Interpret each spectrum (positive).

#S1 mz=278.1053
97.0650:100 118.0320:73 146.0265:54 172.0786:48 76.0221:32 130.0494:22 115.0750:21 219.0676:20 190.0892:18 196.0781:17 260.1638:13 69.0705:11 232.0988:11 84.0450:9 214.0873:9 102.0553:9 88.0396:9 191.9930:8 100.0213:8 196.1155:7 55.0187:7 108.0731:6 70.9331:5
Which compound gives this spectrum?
Likely formula C11H19NO5S ([M+H]+, ion C11H20NO5S+). Class: Carboxylic acids and derivatives. Elutes at 1269 s.
Peaks:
55.0187 C3H3O+
69.0705 C5H9+
76.0221 C2H6NS+
84.0450 C4H6NO+
88.0396 C3H6NO2+
97.0650 C6H9O+
100.0213 C4H6NS+
102.0553 C4H8NO2+
115.0750 C6H11O2+
118.0320 C4H8NOS+
130.0494 C5H8NO3+
146.0265 C5H8NO2S+
172.0786 C8H14NOS+
190.0892 C8H16NO2S+ (C3H4O3 lost)
196.0781 C10H14NOS+ (CH6O4 lost)
219.0676 C9H15O4S+ (C2H5NO lost)
232.0988 C10H18NO3S+ (CH2O2 lost)
Chance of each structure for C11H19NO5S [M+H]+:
6-(2-acetamido-2-carboxyethyl)sulfanylhexanoic acid, CC(=O)NC(CSCCCCCC(=O)O)C(=O)O, p=12%
CCCC(CC(=O)O)SCC(NC(C)=O)C(=O)O (in silico), p=12%
none of these, p=76%

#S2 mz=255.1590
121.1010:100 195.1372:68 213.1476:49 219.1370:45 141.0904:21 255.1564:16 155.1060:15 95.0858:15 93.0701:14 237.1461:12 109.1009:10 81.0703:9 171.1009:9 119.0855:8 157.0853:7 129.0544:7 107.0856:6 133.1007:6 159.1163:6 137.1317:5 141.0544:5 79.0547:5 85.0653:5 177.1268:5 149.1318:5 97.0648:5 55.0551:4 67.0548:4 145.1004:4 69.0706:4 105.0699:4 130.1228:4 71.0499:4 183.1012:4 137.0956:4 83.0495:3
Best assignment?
Composition C14H23O4+; not identified further. Elutes at 1273 s.
Peaks:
55.0551 C4H7+
67.0548 C5H7+
79.0547 C6H7+
81.0703 C6H9+
85.0653 C5H9O+
93.0701 C7H9+
95.0858 C7H11+
97.0648 C6H9O+
107.0856 C8H11+
109.1009 C8H13+
119.0855 C9H11+
121.1010 C9H13+
129.0544 C6H9O3+
133.1007 C10H13+
137.1317 C10H17+
141.0544 C7H9O3+
141.0904 C8H13O2+
145.1004 C11H13+
149.1318 C11H17+
155.1060 C9H15O2+
157.0853 C8H13O3+ (C6H10O lost)
159.1163 C12H15+ (C2H8O4 lost)
171.1009 C9H15O3+ (C5H8O lost)
177.1268 C12H17O+ (C2H6O3 lost)
195.1372 C12H19O2+ (C2H4O2 lost)
213.1476 C12H21O3+ (C2H2O lost)
219.1370 C14H19O2+ (2 H2O lost)
237.1461 C14H21O3+ (H2O lost)
255.1564 precursor

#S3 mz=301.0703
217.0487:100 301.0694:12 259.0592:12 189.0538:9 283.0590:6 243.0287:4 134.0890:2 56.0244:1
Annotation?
Composition C16H13O6+; not identified further. Elutes at 1273 s.
Peaks:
189.0538 C11H9O3+
217.0487 C12H9O4+ (C4H4O2 lost)
259.0592 C14H11O5+ (C2H2O lost)
283.0590 C16H11O5+ (H2O lost)
301.0694 precursor

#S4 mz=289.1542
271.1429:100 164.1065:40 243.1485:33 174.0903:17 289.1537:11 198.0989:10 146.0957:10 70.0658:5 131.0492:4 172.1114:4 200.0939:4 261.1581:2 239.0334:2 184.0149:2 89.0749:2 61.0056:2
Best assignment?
Likely formula C16H20N2O3 ([M+H]+, ion C16H21N2O3+). Class: Carboxylic acids and derivatives. Elutes at 1274 s.
Peaks:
70.0658 C4H8N+
131.0492 C9H7O+
146.0957 C10H12N+
164.1065 C10H14NO+
172.1114 C12H14N+
174.0903 C11H12NO+
243.1485 C15H19N2O+ (CH2O2 lost)
271.1429 C16H19N2O2+ (H2O lost)
289.1537 precursor
Chance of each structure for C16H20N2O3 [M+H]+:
O=C1C(Cc2ccccc2)N(CCO)C(=O)C2CCCN12 (in silico), p=17%
none of these, p=83%

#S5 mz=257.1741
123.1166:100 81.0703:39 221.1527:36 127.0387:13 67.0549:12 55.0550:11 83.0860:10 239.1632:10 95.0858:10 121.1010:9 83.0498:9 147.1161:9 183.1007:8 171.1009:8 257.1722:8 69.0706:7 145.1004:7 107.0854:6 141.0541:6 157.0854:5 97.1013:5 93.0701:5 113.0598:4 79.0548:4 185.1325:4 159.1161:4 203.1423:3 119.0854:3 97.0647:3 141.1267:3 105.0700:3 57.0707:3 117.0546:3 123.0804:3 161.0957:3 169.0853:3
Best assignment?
Level 3: related to the [M+H]+ ion of 3-hydroxy-8-undecenoic acid, CCC=CCCCCC(O)CC(=O)O, with +C3H4O (+56.0262 Da). (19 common, 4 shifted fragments) Formula C14H24O4, [M+H]+. The formula is firmer than the structure. Elutes at 1281 s.
Peaks:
55.0550 C4H7+
57.0707 C4H9+
67.0549 C5H7+
69.0706 C5H9+
79.0548 C6H7+
81.0703 C6H9+
83.0498 C5H7O+
83.0860 C6H11+
93.0701 C7H9+
95.0858 C7H11+
97.0647 C6H9O+
97.1013 C7H13+
105.0700 C8H9+
107.0854 C8H11+
119.0854 C9H11+
121.1010 C9H13+
123.0804 C8H11O+
123.1166 C9H15+
141.1267 C9H17O+
147.1161 C11H15+
161.0957 C11H13O+ (C3H12O3 lost)
183.1007 C10H15O3+ (C4H10O lost)
203.1423 C14H19O+ (3 H2O lost)
221.1527 C14H21O2+ (2 H2O lost)
239.1632 C14H23O3+ (H2O lost)
257.1722 precursor

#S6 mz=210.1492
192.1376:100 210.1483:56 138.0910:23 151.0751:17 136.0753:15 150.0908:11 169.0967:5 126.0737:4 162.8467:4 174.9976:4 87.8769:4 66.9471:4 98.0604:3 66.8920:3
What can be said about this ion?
Likely formula C12H19NO2 ([M+H]+, ion C12H20NO2+). Elutes at 1287 s.
Peaks:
136.0753 C8H10NO+ (C4H10O lost)
138.0910 C8H12NO+ (C4H8O lost)
150.0908 C9H12NO+ (C3H8O lost)
151.0751 C9H11O2+ (C3H9N lost)
192.1376 C12H18NO+ (H2O lost)
210.1483 precursor

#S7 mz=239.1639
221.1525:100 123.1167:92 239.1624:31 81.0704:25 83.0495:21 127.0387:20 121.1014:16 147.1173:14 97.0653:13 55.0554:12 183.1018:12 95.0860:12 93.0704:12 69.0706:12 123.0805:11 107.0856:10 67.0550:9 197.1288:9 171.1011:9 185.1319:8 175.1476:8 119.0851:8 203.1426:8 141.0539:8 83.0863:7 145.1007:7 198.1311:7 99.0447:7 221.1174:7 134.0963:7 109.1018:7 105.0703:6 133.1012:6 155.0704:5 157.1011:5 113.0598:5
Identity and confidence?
Composition C14H23O3+; not identified further. Elutes at 1292 s.
Peaks:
55.0554 C4H7+
67.0550 C5H7+
69.0706 C5H9+
81.0704 C6H9+
83.0495 C5H7O+
83.0863 C6H11+
93.0704 C7H9+
95.0860 C7H11+
97.0653 C6H9O+
99.0447 C5H7O2+
105.0703 C8H9+
107.0856 C8H11+
109.1018 C8H13+
113.0598 C6H9O2+
119.0851 C9H11+
121.1014 C9H13+
123.0805 C8H11O+
123.1167 C9H15+
127.0387 C6H7O3+
133.1012 C10H13+
141.0539 C7H9O3+ (C7H14 lost)
145.1007 C11H13+ (C3H10O3 lost)
147.1173 C11H15+ (C3H8O3 lost)
155.0704 C8H11O3+ (C6H12 lost)
157.1011 C12H13+ (C2H10O3 lost)
171.1011 C9H15O3+ (C5H8 lost)
175.1476 C13H19+ (CH2O2 + H2O lost)
183.1018 C10H15O3+ (C4H8 lost)
185.1319 C14H17+ (3 H2O lost)
203.1426 C14H19O+ (2 H2O lost)
221.1525 C14H21O2+ (H2O lost)
239.1624 precursor

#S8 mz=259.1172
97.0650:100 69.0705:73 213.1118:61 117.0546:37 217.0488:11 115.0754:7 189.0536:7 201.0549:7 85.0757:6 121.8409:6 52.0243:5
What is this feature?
Best ion formula, uncertain: C12H19O6+. Elutes at 1304 s.
Peaks:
69.0705 C5H9+
97.0650 C6H9O+
115.0754 C6H11O2+
117.0546 C5H9O3+
189.0536 C11H9O3+ (CH10O3 lost)
213.1118 C11H17O4+ (CH2O2 lost)

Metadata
Organism or sample type: Streptomyces coelicolor
Instrument: Diones UltiMate 3000
Preparation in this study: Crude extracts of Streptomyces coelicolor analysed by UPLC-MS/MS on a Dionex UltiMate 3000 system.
Title: Streptomyces data August 2019
